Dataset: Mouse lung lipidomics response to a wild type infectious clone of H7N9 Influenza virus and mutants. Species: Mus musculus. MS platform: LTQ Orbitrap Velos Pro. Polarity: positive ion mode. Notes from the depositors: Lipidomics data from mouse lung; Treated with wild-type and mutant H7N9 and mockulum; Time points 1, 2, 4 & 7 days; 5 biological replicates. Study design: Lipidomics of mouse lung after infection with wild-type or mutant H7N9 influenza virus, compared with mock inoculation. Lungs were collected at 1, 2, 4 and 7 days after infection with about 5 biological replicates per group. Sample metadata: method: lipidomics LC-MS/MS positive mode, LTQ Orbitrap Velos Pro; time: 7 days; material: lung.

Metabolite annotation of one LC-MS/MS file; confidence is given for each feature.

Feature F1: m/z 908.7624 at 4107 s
91.0538  0.32 (C7H7+),
93.0695  0.29 (C7H9+),
95.0851  0.65 (C7H11+),
105.0694  0.30 (C8H9+),
109.1007  0.43 (C8H13+),
119.0849  0.31 (C9H11+),
121.1006  0.38 (C9H13+),
131.0848  0.33 (C10H11+),
133.1005  0.32 (C10H13+),
135.1161  0.30 (C10H15+),
337.2718  0.36 (C21H37O3+),
575.5001  1.00 (C37H67O4+),
587.4995  0.34 (C38H67O4+),
611.4995  0.40 (C40H67O4+)
Call: Level 3: TG 55:7 | C58H98O6 | [M+NH4]+. Only the total of carbons and double bonds is known.

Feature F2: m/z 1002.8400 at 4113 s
91.0539  0.28 (C7H7+),
100.1115  1.00,
105.0707  0.19,
155.1660  0.18,
432.3189  0.20,
433.7402  0.23,
509.2292  0.19,
662.4348  0.19,
669.7808  0.19,
672.4971  0.35,
673.5138  0.44 (C45H69O4+),
674.5136  0.56 (C44H68NO4+),
738.2850  0.22,
746.5187  0.28
Call: Composition C65H112NO6+; not identified further. Likely class: Glycerolipids.

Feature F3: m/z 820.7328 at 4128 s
95.0851  0.39 (C7H11+),
97.1008  0.19 (C7H13+),
109.1007  0.24 (C8H13+),
135.1161  0.19 (C10H15+),
521.4539  0.40 (C33H61O4+),
522.4565  0.72,
523.4687  0.18 (C33H63O4+),
524.4724  0.31,
547.4686  0.32 (C35H63O4+),
548.4722  0.71,
549.4838  0.47 (C35H65O4+),
550.4880  1.00,
575.5003  0.30 (C37H67O4+),
576.5031  0.76
Call: Level 3: TG 48:2 | C51H94O6 | [M+NH4]+. Only the total of carbons and double bonds is known.
